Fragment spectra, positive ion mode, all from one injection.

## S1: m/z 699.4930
[699.4916]=60 [C37H73NaO8P+ (precursor)]
[591.4914]=4
[577.5196]=5 [C35H70NaO4+]
[576.5054]=7
[575.5013]=24 [C35H68NaO4+]
[574.4882]=22
[573.4854]=44 [C35H66NaO4+]
[552.5058]=15
[551.5038]=33
[443.2528]=14 [C21H41NaO6P+]
[239.2384]=9 [C16H31O+]
[167.0082]=10 [C2H9NaO5P+]
[150.0000]=4
[148.9966]=100
[109.1039]=4
[95.0859]=3
Assignment: Ion C37H73NaO8P+, likely [M+Na]+ of C37H73O8P; structure open. Confidence 0.72. It comes off at 13.0 min.
Candidates for C37H73O8P [M+Na]+, with the chance of each: 30% 1,2-dipalmitoyl-glycero-3-phosphoethanol, CCCCCCCCCCCCCCCC(=O)OCC(COP(=O)(O)OCC)OC(=O)CCCCCCCCCCCCCCC; 13% CCCCCCCCCCCCCCCC(=O)OCC(COP(=O)(OC)OC)OC(=O)CCCCCCCCCCCCCCC; 10% CCCCCCCCCCCCCCCC(=O)OCC(COP(=O)(O)CCO)OC(=O)CCCCCCCCCCCCCCC; 47% none of these

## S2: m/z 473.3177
[473.3166]=8 [C29H46O3P+ (precursor)]
[417.2565]=19 [C25H38O3P+ (loss of C4H8)]
[362.1971]=21
[361.1922]=100 [C21H30O3P+]
[306.1129]=4
[305.1309]=61 [C17H22O3P+]
[249.0695]=26
[171.0121]=4
Assignment: Ion C29H46O3P+, likely [M+H]+ of C29H45O3P; structure open. Confidence 0.94. It comes off at 9.8 min.
Candidates for C29H45O3P [M+H]+, with the chance of each: 25% CC(C)(C)c1ccc(OP(C)(=O)Oc2ccc(C(C)(C)C)cc2C(C)(C)C)c(C(C)(C)C)c1; 14% bis(2,4-ditert-butylphenyl) methyl phosphite, COP(Oc1ccc(C(C)(C)C)cc1C(C)(C)C)Oc1ccc(C(C)(C)C)cc1C(C)(C)C; 11% Cc1cc(C(C)(C)C)c(OP(O)Oc2ccc(C(C)(C)C)cc2C(C)(C)C)c(C(C)(C)C)c1; 50% none of these

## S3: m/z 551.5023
[551.5026]=100 [C35H67O4+ (precursor)]
[549.4907]=6
[549.3415]=7
[548.5729]=5
[494.5707]=7
[239.2376]=30 [C16H31O+]
[137.1293]=9
[123.1201]=9
[109.1021]=8 [C8H13+]
[95.0862]=10 [C7H11+]
[85.1015]=5 [C6H13+]
[81.0700]=5 [C6H9+]
Assignment: The ion is C35H67O4+. Confidence 1.00. It comes off at 11.2 min.

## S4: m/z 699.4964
[576.5007]=21
[575.5040]=84 [C37H67O4+]
[574.4903]=37
[573.4879]=100 [C37H65O4+]
[573.3820]=5
[337.2738]=8 [C21H37O3+]
[313.2716]=14
[263.2326]=8
[261.2248]=9
[239.2363]=11 [C16H31O+]
[183.0435]=19 [C12H7O2+]
[163.1448]=5
[161.1337]=6
[137.1319]=9 [C10H17+]
[135.1165]=6 [C10H15+]
[123.1143]=6
[121.1009]=9 [C9H13+]
[109.1028]=12
Assignment: CCC=CCC=CCC=CCCCCCCCC(=O)OC(COC(=O)CCCCCCCCCCCCCCC)COP(=O)(O)OCC or a close isomer (C39H71O8P, [M+H]+). Likely class: Glycerophospholipids. Confidence 0.92. It comes off at 8.1 min.
Candidates for C39H71O8P [M+H]+, with the chance of each: 32% CCC=CCC=CCC=CCCCCCCCC(=O)OC(COC(=O)CCCCCCCCCCCCCCC)COP(=O)(O)OCC; 68% none of these

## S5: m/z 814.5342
[814.5339]=100 [C47H77NO8P+ (precursor)]
[791.5286]=4
[765.5002]=3
[707.4599]=3
[688.6287]=2
[687.6163]=2
[649.3992]=2
[631.5629]=3
[629.5554]=3 [C44H71NO+•]
[591.3752]=4
[475.2827]=4
[417.2448]=4
[337.1018]=2
[203.1277]=2 [C10H19O4+]
[200.1220]=5
[184.0727]=5 [C5H15NO4P+]
[87.0442]=2 [C4H7O2+]
[81.0314]=2
Assignment: Precursor ion composition C47H77NO8P+; no structure assigned. It comes off at 10.6 min.

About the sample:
Acquired on: maXis
Study design: Untargeted metabolomics survey of many fruits, vegetables and herbs as part of the Global FoodOmics project. Each food item is extracted with ethanol and profiled by LC-MS/MS, with solvent blanks between samples.
Run details: method: solvent blank; run type: blank
Study: GFOP - Food - Plate2 fruit vegetable
Tags: Global FoodOmics, GFOP, Food, fruit, vegetable, microbiome
